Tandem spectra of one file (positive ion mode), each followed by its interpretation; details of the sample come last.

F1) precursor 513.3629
+++ (above 50% of base peak) | 142.1220 [C8H16NO+],210.1479 [C12H20NO2+],228.1584 [C12H22NO3+],269.1848 [C14H25N2O3+],337.2107 [C18H29N2O4+]
++ (15-50%) | 268.2007 [C14H26N3O2+],355.2211 [C18H31N2O5+],368.2890 [C20H38N3O3+],495.3518 [C26H47N4O5+ (H2O lost)],513.3625 [C26H49N4O6+ (precursor)]
Which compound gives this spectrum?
C26H49N4O6+; most likely C26H48N4O6 as [M+H]+. No structure assigned. Confidence 0.99. Eluted at 263 s.

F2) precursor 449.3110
+++ (above 50% of base peak) | 431.2997 [C24H39N4O3+ (H2O lost)],449.3102 [C24H41N4O4+ (precursor)]
++ (15-50%) | 322.2473 [C18H32N3O2+]
+ (below 15%) | 178.1221 [C11H16NO+],196.1325 [C11H18NO2+],210.1480 [C12H20NO2+],240.1698 [C12H22N3O2+],337.2110 [C18H29N2O4+],349.2217 [C18H29N4O3+],380.2532 [C20H34N3O4+ (C4H7N lost)]
What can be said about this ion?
Ion formula C24H41N4O4+; adduct and structure open. Confidence 0.99. Eluted at 261 s.

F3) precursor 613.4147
+++ (above 50% of base peak) | 210.1477 [C12H20NO2+]
++ (15-50%) | 228.1581 [C12H22NO3+],242.1739 [C13H24NO3+],336.2261 [C18H30N3O3+],337.2103 [C18H29N2O4+],355.2211 [C18H31N2O5+],369.2362 [C19H33N2O5+]
+ (below 15%) | 227.1744 [C12H23N2O2+],259.2001 [C13H27N2O3+],468.3388
Annotation?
C31H57N4O8+; most likely C31H56N4O8 as [M+H]+. No structure assigned. Class: Fatty Acyls. Confidence 0.89. Eluted at 316 s.

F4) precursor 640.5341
+++ (above 50% of base peak) | 89.0592,133.0854
++ (15-50%) | 71.0851 [C5H11+],85.1007 [C6H13+],177.1116
+ (below 15%) | 57.0695 [C4H9+],87.0436 [C4H7O2+],97.1006 [C7H13+],107.0696 [C4H11O3+],117.0904 [C6H13O2+]
Which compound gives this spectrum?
C34H74NO9+; most likely C34H70O9 as [M+NH4]+. No structure assigned. Class: Organooxygen compounds. Confidence 0.95. Eluted at 698 s.
Structure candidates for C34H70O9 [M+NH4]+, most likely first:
- CCCCCCCCCCCCCCCCCCOCCOCCOCCOCCOCCOCCOCCOCCO: 0.54
- other: 0.46

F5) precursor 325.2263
+++ (above 50% of base peak) | 86.0959 [C5H12N+],233.1641 [C14H21N2O+ (C7H8 lost)],325.2266 [C21H29N2O+ (precursor)]
++ (15-50%) | 91.0537 [C7H7+]
+ (below 15%) | 84.0802
Identity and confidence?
Ion formula C21H29N2O+; adduct and structure open. Class: Carboxylic acids and derivatives. Confidence 1.00. Eluted at 353 s.

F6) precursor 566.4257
+++ (above 50% of base peak) | 548.4144 [C30H54N5O4+ (H2O lost)],566.4249 [C30H56N5O5+ (precursor)]
++ (15-50%) | 209.1640 [C12H21N2O+],322.2473 [C18H32N3O2+],435.3310 [C24H43N4O3+]
+ (below 15%) | 228.1583 [C12H22NO3+],339.2743 [C18H35N4O2+],341.2417 [C18H33N2O4+],453.3414 [C24H45N4O4+],549.4169
Identity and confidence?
C30H56N5O5+; most likely C30H55N5O5 as [M+H]+. No structure assigned. Confidence 0.85. Eluted at 259 s.
Structure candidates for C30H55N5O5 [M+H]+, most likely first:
- O=C1CCCCCNC(=O)CCCCCNC(=O)CCCCCNC(=O)CCCCCNC(=O)CCCCCN1: 0.45
- other: 0.55

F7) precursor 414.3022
+++ (above 50% of base peak) | 100.0751 [C5H10NO+]
++ (15-50%) | 134.0629 [C5H12NOS+],414.3018 [C23H44NO3S+ (precursor)]
+ (below 15%) | 72.0439 [C3H6NO+],83.0850,97.1005
What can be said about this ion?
Best formula C23H43NO3S as [M+H]+; not identified further. Eluted at 514 s.

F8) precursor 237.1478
+++ (above 50% of base peak) | 237.1467 [C14H21O3+ (precursor)]
++ (15-50%) | 191.1420 [C13H19O+ (CH2O2 lost)],219.1369 [C14H19O2+ (H2O lost)]
+ (below 15%) | 133.1004 [C10H13+],149.1318 [C11H17+ (C3H4O3 lost)],173.1317 [C13H17+ (CH2O2 + H2O lost)],177.1260 [C12H17O+ (C2H4O2 lost)],213.9220,219.1003,219.1740
What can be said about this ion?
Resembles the [M+H]+ spectrum of Terrecyclic Acid (C=C1C(=O)CC2C3CCC(C(=O)O)C12CC3(C)C, m/z 249.1485); the precursor differs by -C. That gives C14H20O3 ([M+H]+). The link is tentative. Eluted at 395 s.

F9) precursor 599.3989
+++ (above 50% of base peak) | 210.1478 [C12H20NO2+],228.1583 [C12H22NO3+],337.2104 [C18H29N2O4+]
++ (15-50%) | 245.1846 [C12H25N2O3+],336.2263 [C18H30N3O3+],355.2208 [C18H31N2O5+],436.3143 [C24H42N3O4+],454.3251 [C24H44N3O5+],581.3882 [C30H53N4O7+ (H2O lost)]
+ (below 15%) | 354.2361 [C18H32N3O4+]
Annotation?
C30H55N4O8+; most likely C30H54N4O8 as [M+H]+. No structure assigned. Confidence 0.98. Eluted at 279 s.
Structure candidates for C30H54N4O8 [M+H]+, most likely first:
- O=C(O)CCCCC(=O)NCCCCCCNC(=O)CCCCC(=O)NCCCCCCNC(=O)CCCCC(=O)O (in silico): 0.10
- other: 0.90

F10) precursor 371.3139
+++ (above 50% of base peak) | 147.0646 [C6H11O4+]
++ (15-50%) | 89.0592,91.0564,101.0591 [C5H9O2+],129.0540 [C6H9O3+],133.0851,294.0519
+ (below 15%) | 109.8477,285.0081,303.0178
What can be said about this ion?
Ion formula C22H43O4+; adduct and structure open. Confidence 0.92. Eluted at 676 s.

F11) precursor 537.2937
+++ (above 50% of base peak) | 311.1264 [C19H19O4+],329.1368 [C19H21O5+]
++ (15-50%) | 491.2885 [C30H39N2O4+ (CH2O2 lost)]
+ (below 15%) | 249.1583,301.1427 [C18H21O4+],483.0888
What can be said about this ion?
The ion is best explained as C31H41N2O6+. Eluted at 159 s.

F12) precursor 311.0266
+++ (above 50% of base peak) | 311.0264 [C14H16BrO3+ (precursor)]
++ (15-50%) | 231.1005 [C14H15O3+ (HBr lost)]
+ (below 15%) | 130.9996,189.0900 [C12H13O2+],213.0897 [C14H13O2+ (H3BrO lost)],214.0979 [C14H14O2+•],217.0849 [C13H13O3+ (CH3Br lost)],232.1083 [C14H16O3+•],269.0165 [C12H14BrO2+ (C2H2O lost)],293.0156 [C14H14BrO2+ (H2O lost)]
Annotation?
C14H16BrO3+; most likely C14H15BrO3 as [M+H]+. No structure assigned. Confidence 0.93. Eluted at 567 s.
Structure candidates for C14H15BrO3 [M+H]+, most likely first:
- CC(=O)c1c2c(c(Br)c3c1OC(C)C3)OC(C)C2: 0.37
- CC(=O)c1c2c(c(Br)c3c1OCCC3)OCCC2: 0.06
- other: 0.57

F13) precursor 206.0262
+++ (above 50% of base peak) | 151.9921 [C7H4O2S+•],152.9998 [C7H5O2S+ (C3H3N lost)],206.0262 [C10H8NO2S+ (precursor)]
+ (below 15%) | 164.9998
Best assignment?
Best ion formula, uncertain: C10H8NO2S+. Another ion of the same compound would help confirm this. Confidence 0.77. Eluted at 142 s.

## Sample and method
Source given for the study: environmental samples
Mass spectrometer: LTQ Orbitrap Elite
Material: sea spray aerosol on filter
Project: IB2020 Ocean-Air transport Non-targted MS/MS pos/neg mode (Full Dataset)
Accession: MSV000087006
